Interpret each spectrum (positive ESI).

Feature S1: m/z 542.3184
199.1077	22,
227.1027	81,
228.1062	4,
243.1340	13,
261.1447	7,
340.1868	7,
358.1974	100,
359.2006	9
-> Likely formula C25H43N5O8 ([M+H]+, ion C25H44N5O8+). Class: Polypeptides. Elutes at 162 s.
Fragment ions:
- 358.1974 C16H28N3O6+ (C9H16N2O2 lost)
- 340.1868 C16H26N3O5+
- 261.1447 C11H21N2O5+
- 243.1340 C11H19N2O4+
- 227.1027 C10H15N2O4+
- 199.1077 C9H15N2O3+

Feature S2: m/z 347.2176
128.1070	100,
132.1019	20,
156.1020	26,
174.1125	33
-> The ion is C16H31N2O6+. Class: Carboxylic acids and derivatives. Elutes at 128 s.
Possible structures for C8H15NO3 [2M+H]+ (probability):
- 30% N-acetyl-l-leucine, CC(=O)NC(CC(C)C)C(=O)O
- 20% N-Acetyl-allo-isoleucine, CCC(C)C(NC(C)=O)C(=O)O
- 17% N-acetyl-d-norleucine, CCCCC(NC(C)=O)C(=O)O
- 33% not listed
Fragment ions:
- 174.1125 C8H16NO3+ (C8H15NO3 lost)
- 156.1020 C8H14NO2+ (C8H17NO4 lost)
- 132.1019 C6H14NO2+
- 128.1070 C7H14NO+

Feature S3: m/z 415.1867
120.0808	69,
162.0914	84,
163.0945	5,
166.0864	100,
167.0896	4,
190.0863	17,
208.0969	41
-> The ion is C22H27N2O6+. Class: Carboxylic acids and derivatives. Elutes at 163 s.
Possible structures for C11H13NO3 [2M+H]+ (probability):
- 30% N-acetylphenylalanine, CC(=O)NC(Cc1ccccc1)C(=O)O
- 70% not listed
Fragment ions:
- 208.0969 C11H14NO3+
- 190.0863 C11H12NO2+
- 166.0864 C9H12NO2+
- 162.0914 C10H12NO+
- 120.0808 C8H10N+

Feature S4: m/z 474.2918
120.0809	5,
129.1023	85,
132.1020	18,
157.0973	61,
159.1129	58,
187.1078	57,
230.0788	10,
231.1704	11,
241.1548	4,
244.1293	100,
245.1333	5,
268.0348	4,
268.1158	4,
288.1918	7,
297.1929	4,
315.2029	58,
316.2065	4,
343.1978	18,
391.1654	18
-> Likely formula C21H39N5O7 ([M+H]+, ion C21H40N5O7+). Elutes at 158 s.
Fragment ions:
- 343.1978 C15H27N4O5+ (C6H13NO2 lost)
- 315.2029 C14H27N4O4+ (C7H13NO3 lost)
- 297.1929 C14H25N4O3+ (C7H15NO4 lost)
- 288.1918 C13H26N3O4+ (C8H14N2O3 lost)
- 244.1293 C10H18N3O4+
- 241.1548 C12H21N2O3+
- 231.1704 C11H23N2O3+
- 187.1078 C8H15N2O3+
- 159.1129 C7H15N2O2+
- 157.0973 C7H13N2O2+
- 132.1020 C6H14NO2+
- 129.1023 C6H13N2O+
- 120.0809 C8H10N+

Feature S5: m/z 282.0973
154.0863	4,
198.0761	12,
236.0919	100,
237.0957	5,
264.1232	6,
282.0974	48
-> The ion is C13H16NO6+. Elutes at 151 s.
Fragment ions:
- 282.0974 precursor
- 236.0919 C12H14NO4+ (CH2O2 lost)
- 198.0761 C9H12NO4+ (C4H4O2 lost)
- 154.0863 C8H12NO2+ (C5H4O4 lost)

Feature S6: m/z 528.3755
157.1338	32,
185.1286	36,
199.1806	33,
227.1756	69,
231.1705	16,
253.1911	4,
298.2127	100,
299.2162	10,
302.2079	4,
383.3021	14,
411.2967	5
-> Likely formula C26H49N5O6 ([M+H]+, ion C26H50N5O6+). Elutes at 208 s.
Possible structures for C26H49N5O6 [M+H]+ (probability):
- 20% CCC(C)C(N)C(=O)NC(CC(C)C)C(=O)NC(C)C(=O)NC(C(=O)NC(C(=O)O)C(C)C)C(C)CC (in silico)
- 80% not listed
Fragment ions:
- 411.2967 C21H39N4O4+ (C5H11NO2 lost)
- 383.3021 C20H39N4O3+ (C6H11NO3 lost)
- 302.2079 C14H28N3O4+
- 298.2127 C15H28N3O3+
- 253.1911 C14H25N2O2+
- 231.1705 C11H23N2O3+
- 227.1756 C12H23N2O2+
- 199.1806 C11H23N2O+
- 185.1286 C9H17N2O2+
- 157.1338 C8H17N2O+

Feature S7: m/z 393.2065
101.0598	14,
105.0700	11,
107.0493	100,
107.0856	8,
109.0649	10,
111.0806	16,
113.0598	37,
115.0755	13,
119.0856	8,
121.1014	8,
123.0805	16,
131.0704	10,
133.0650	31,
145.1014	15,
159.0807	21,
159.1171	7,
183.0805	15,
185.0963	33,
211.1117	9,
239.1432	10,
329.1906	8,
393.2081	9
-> The ion is C25H29O4+. Elutes at 333 s.
Fragment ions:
- 393.2081 precursor
- 329.1906 C24H25O+ (CH2O2 + H2O lost)
- 239.1432 C17H19O+ (C8H10O3 lost)
- 211.1117 C15H15O+ (C10H14O3 lost)
- 185.0963 C13H13O+
- 183.0805 C13H11O+
- 159.1171 C12H15+
- 159.0807 C11H11O+
- 145.1014 C11H13+
- 133.0650 C9H9O+
- 131.0704 C6H11O3+
- 121.1014 C9H13+
- 119.0856 C9H11+
- 115.0755 C6H11O2+
- 113.0598 C6H9O2+
- 111.0806 C7H11O+
- 109.0649 C7H9O+
- 107.0856 C8H11+
- 107.0493 C7H7O+
- 105.0700 C8H9+
- 101.0598 C5H9O2+

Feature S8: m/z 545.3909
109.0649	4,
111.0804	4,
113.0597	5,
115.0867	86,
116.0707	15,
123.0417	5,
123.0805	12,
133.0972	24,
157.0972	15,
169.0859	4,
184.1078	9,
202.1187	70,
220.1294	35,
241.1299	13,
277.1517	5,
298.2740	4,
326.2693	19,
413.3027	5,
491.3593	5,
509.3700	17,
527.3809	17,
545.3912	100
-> Likely formula C27H52N4O7 ([M+H]+, ion C27H53N4O7+). Class: Polypeptides. Elutes at 381 s.
Possible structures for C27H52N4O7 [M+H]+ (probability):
- 16% CC(C)CCCCCCCCCCCC(O)CC(=O)NCC(=O)NC(CO)C(=O)NC(CCCN)C(=O)O
- 11% CCCCCCCCCCCCCCC(O)CC(=O)NCC(=O)NC(CO)C(=O)NC(CCCN)C(=O)O (in silico)
- 73% not listed
Fragment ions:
- 545.3912 precursor
- 527.3809 C27H51N4O6+ (H2O lost)
- 509.3700 C27H49N4O5+ (2 H2O lost)
- 491.3593 C27H47N4O4+ (3 H2O lost)
- 413.3027 C22H41N2O5+ (C5H12N2O2 lost)
- 326.2693 C19H36NO3+
- 298.2740 C18H36NO2+
- 277.1517 C10H21N4O5+
- 241.1299 C10H17N4O3+
- 220.1294 C8H18N3O4+
- 202.1187 C8H16N3O3+
- 184.1078 C8H14N3O2+
- 169.0859 C9H13O3+
- 157.0972 C7H13N2O2+
- 133.0972 C5H13N2O2+
- 116.0707 C5H10NO2+
- 115.0867 C5H11N2O+
- 113.0597 C6H9O2+
- 111.0804 C7H11O+
- 109.0649 C7H9O+

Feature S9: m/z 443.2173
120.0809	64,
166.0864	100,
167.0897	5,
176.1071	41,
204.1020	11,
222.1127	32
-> The ion is C24H31N2O6+. Class: Carboxylic acids and derivatives. Elutes at 192 s.
Possible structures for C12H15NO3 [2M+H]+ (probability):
- 30% 3-phenyl-2-(propanoylamino)propanoic acid, CCC(=O)NC(Cc1ccccc1)C(=O)O
- 70% not listed
Fragment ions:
- 222.1127 C12H16NO3+
- 204.1020 C12H14NO2+
- 176.1071 C11H14NO+
- 166.0864 C9H12NO2+
- 120.0809 C8H10N+

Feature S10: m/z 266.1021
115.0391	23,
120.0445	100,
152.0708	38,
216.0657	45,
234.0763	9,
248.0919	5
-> Likely formula C13H15NO5 ([M+H]+, ion C13H16NO5+). Class: Benzene and substituted derivatives. Elutes at 268 s.
Possible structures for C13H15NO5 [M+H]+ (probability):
- 11% 4-(2-methoxycarbonylanilino)-2-methyl-4-oxobutanoic acid, COC(=O)c1ccccc1NC(=O)CC(C)C(=O)O
- 8% 4-(2-methoxycarbonylanilino)-3-methyl-4-oxobutanoic acid, COC(=O)c1ccccc1NC(=O)C(C)CC(=O)O (in silico)
- 81% not listed
Fragment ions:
- 248.0919 C13H14NO4+ (H2O lost)
- 234.0763 C12H12NO4+ (CH4O lost)
- 216.0657 C12H10NO3+ (CH6O2 lost)
- 152.0708 C8H10NO2+ (C5H6O3 lost)
- 120.0445 C7H6NO+ (C6H10O4 lost)
- 115.0391 C5H7O3+ (C8H9NO2 lost)

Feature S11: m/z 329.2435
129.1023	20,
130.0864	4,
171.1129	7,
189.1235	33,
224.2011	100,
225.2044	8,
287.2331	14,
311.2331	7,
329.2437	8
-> Likely formula C17H32N2O4 ([M+H]+, ion C17H33N2O4+). Class: Carboxylic acids and derivatives. Elutes at 302 s.
Possible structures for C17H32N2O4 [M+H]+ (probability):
- 13% CCCCCCCCC(=O)NCCCCC(NC(C)=O)C(=O)O (in silico)
- 87% not listed
Fragment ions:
- 329.2437 precursor
- 311.2331 C17H31N2O3+ (H2O lost)
- 287.2331 C15H31N2O3+ (C2H2O lost)
- 224.2011 C14H26NO+ (C3H7NO3 lost)
- 189.1235 C8H17N2O3+ (C9H16O lost)
- 171.1129 C8H15N2O2+ (C9H18O2 lost)
- 130.0864 C6H12NO2+ (C11H21NO2 lost)
- 129.1023 C6H13N2O+

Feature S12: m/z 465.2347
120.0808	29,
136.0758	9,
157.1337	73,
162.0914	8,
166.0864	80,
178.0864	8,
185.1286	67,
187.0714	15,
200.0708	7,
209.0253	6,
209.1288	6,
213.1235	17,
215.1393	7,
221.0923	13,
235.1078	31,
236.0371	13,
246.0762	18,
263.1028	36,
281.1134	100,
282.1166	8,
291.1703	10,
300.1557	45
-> Likely formula C22H32N4O7 ([M+H]+, ion C22H33N4O7+). Elutes at 157 s.
Possible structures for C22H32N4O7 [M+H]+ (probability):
- 12% CC(C)CC(N)C(=O)NC(C)C(=O)NC(CC(=O)O)C(=O)NC(Cc1ccccc1)C(=O)O (in silico)
- 5% CCC(C)C(N)C(=O)NC(C)C(=O)NC(CC(=O)O)C(=O)NC(Cc1ccccc1)C(=O)O (in silico)
- 83% not listed
Fragment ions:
- 300.1557 C13H22N3O5+ (C9H11NO2 lost)
- 291.1703 C16H23N2O3+ (C6H10N2O4 lost)
- 281.1134 C13H17N2O5+ (C9H16N2O2 lost)
- 263.1028 C13H15N2O4+
- 246.0762 C13H12NO4+
- 235.1078 C12H15N2O3+
- 221.0923 C11H13N2O3+
- 215.1393 C10H19N2O3+
- 213.1235 C10H17N2O3+
- 209.1288 C11H17N2O2+
- 200.0708 C12H10NO2+
- 187.0714 C7H11N2O4+
- 185.1286 C9H17N2O2+
- 178.0864 C10H12NO2+
- 166.0864 C9H12NO2+
- 162.0914 C10H12NO+
- 157.1337 C8H17N2O+
- 136.0758 C8H10NO+
- 120.0808 C8H10N+

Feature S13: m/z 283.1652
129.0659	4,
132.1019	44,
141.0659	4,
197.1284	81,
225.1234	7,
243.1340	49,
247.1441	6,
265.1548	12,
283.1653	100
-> Tentative composition C14H23N2O4+. Elutes at 129 s.
Fragment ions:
- 283.1653 precursor
- 265.1548 C14H21N2O3+ (H2O lost)
- 247.1441 C14H19N2O2+ (2 H2O lost)
- 243.1340 C11H19N2O4+ (C3H4 lost)
- 225.1234 C11H17N2O3+ (C3H6O lost)
- 197.1284 C10H17N2O2+ (C4H6O2 lost)
- 141.0659 C6H9N2O2+ (C8H14O2 lost)
- 132.1019 C6H14NO2+ (C8H9NO2 lost)
- 129.0659 C5H9N2O2+ (C9H14O2 lost)

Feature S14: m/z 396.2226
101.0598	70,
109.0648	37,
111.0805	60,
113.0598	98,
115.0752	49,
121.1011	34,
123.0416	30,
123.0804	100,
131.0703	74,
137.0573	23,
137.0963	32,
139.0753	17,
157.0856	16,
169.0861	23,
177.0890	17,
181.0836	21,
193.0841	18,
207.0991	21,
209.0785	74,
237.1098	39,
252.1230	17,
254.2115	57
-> The ion is C17H34NO9+. Elutes at 291 s.
Fragment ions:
- 254.2115 C15H28NO2+ (C2H6O7 lost)
- 169.0861 C9H13O3+
- 157.0856 C8H13O3+
- 139.0753 C8H11O2+
- 137.0963 C9H13O+
- 131.0703 C6H11O3+
- 121.1011 C9H13+
- 115.0752 C6H11O2+
- 113.0598 C6H9O2+
- 111.0805 C7H11O+
- 109.0648 C7H9O+
- 101.0598 C5H9O2+

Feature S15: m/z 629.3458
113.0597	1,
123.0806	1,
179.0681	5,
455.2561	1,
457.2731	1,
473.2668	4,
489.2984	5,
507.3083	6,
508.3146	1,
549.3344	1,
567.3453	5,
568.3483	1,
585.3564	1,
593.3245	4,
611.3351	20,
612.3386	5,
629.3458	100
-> Likely formula C37H50O7 ([M+Na]+, ion C37H50NaO7+). Elutes at 333 s.
Possible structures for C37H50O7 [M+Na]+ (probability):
- 50% Elansolid B1, CC(C=CC(=O)O)=CCC(O)C(C)C(O)C=CC=CC=CC1C(C)=CC2C(C1C(O)c1ccc(O)cc1)C(C)(C)CC2(C)O
- 50% not listed
Fragment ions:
- 629.3458 precursor
- 611.3351 C37H48NaO6+ (H2O lost)
- 585.3564 C36H50NaO5+ (CO2 lost)
- 567.3453 C36H48NaO4+ (CH2O3 lost)
- 549.3344 C36H46NaO3+ (CH4O4 lost)
- 507.3083 C30H44NaO5+ (C7H6O2 lost)
- 489.2984 C30H42NaO4+ (C7H8O3 lost)
- 473.2668 C29H38NaO4+ (C8H12O3 lost)
- 455.2561 C29H36NaO3+ (C8H14O4 lost)
- 179.0681 C8H12NaO3+
- 113.0597 C6H9O2+

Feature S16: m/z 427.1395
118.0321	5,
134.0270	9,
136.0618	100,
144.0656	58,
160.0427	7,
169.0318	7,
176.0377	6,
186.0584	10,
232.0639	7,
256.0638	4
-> Likely formula C16H22N6O6S ([M+H]+, ion C16H23N6O6S+). Class: 5'-deoxyribonucleosides. Elutes at 39 s.
Possible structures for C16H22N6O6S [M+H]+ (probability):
- 21% CC(=O)NC(CCSCC1OC(n2cnc3c(N)ncnc32)C(O)C1O)C(=O)O (in silico)
- 79% not listed
Fragment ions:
- 256.0638 C11H14NO4S+ (C5H9N5O2 lost)
- 232.0639 C9H14NO4S+ (C7H9N5O2 lost)
- 186.0584 C8H12NO2S+
- 176.0377 C6H10NO3S+
- 169.0318 C8H9O2S+
- 160.0427 C6H10NO2S+
- 144.0656 C6H10NO3+
- 136.0618 C5H6N5+
- 134.0270 C4H8NO2S+
- 118.0321 C4H8NOS+

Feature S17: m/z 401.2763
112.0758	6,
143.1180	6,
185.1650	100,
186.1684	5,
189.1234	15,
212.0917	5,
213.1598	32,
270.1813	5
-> Likely formula C19H36N4O5 ([M+H]+, ion C19H37N4O5+). Class: Polypeptides. Elutes at 173 s.
Fragment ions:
- 270.1813 C13H24N3O3+ (C6H13NO2 lost)
- 213.1598 C11H21N2O2+ (C8H16N2O3 lost)
- 212.0917 C10H14NO4+ (C9H23N3O lost)
- 189.1234 C8H17N2O3+
- 185.1650 C10H21N2O+
- 143.1180 C7H15N2O+
- 112.0758 C6H10NO+

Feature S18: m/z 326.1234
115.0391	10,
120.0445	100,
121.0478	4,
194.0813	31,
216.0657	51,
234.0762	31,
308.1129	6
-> Likely formula C15H19NO7 ([M+H]+, ion C15H20NO7+). Class: Benzene and substituted derivatives. Elutes at 184 s.
Possible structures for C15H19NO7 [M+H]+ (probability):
- 21% O=C(O)CCCC(=O)Nc1ccccc1C(=O)OCC(O)CO (in silico)
- 79% not listed
Fragment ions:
- 308.1129 C15H18NO6+ (H2O lost)
- 234.0762 C12H12NO4+ (C3H8O3 lost)
- 216.0657 C12H10NO3+ (C3H10O4 lost)
- 194.0813 C10H12NO3+ (C5H8O4 lost)
- 120.0445 C7H6NO+
- 115.0391 C5H7O3+

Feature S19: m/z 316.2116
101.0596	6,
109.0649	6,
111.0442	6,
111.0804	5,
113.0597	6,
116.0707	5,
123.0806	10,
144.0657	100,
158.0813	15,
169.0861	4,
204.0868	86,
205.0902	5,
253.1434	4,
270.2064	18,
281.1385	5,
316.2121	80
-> Likely formula C16H29NO5 ([M+H]+, ion C16H30NO5+). Class: Carboxylic acids and derivatives. Elutes at 267 s.
Fragment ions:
- 316.2121 precursor
- 270.2064 C15H28NO3+ (CH2O2 lost)
- 253.1434 C14H21O4+ (C2H9NO lost)
- 204.0868 C8H14NO5+ (C8H16 lost)
- 169.0861 C9H13O3+ (C7H17NO2 lost)
- 158.0813 C7H12NO3+ (C9H18O2 lost)
- 144.0657 C6H10NO3+ (C10H20O2 lost)
- 116.0707 C5H10NO2+
- 113.0597 C6H9O2+
- 111.0804 C7H11O+
- 111.0442 C6H7O2+
- 109.0649 C7H9O+
- 101.0596 C5H9O2+

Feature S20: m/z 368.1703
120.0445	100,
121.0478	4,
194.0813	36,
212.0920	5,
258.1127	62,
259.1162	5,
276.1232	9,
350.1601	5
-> Likely formula C18H25NO7 ([M+H]+, ion C18H26NO7+). Class: Benzene and substituted derivatives. Elutes at 269 s.
Possible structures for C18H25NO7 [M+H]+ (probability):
- 14% O=C(O)CCCCCCC(=O)Nc1ccccc1C(=O)OCC(O)CO (in silico)
- 86% not listed
Fragment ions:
- 350.1601 C18H24NO6+ (H2O lost)
- 276.1232 C15H18NO4+ (C3H8O3 lost)
- 258.1127 C15H16NO3+ (C3H10O4 lost)
- 212.0920 C10H14NO4+ (C8H12O3 lost)
- 194.0813 C10H12NO3+ (C8H14O4 lost)
- 120.0445 C7H6NO+

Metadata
Organism or sample type: Chitinophaga sp. YR627
Mass spectrometer: Q Exactive
Method: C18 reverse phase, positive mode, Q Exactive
Strain: Chitinophaga sp. YR627
Medium: R2A
Extract: methanol-water (1:1)
Material: culture supernatant
Dataset: Populus trees 153 microbial isolates
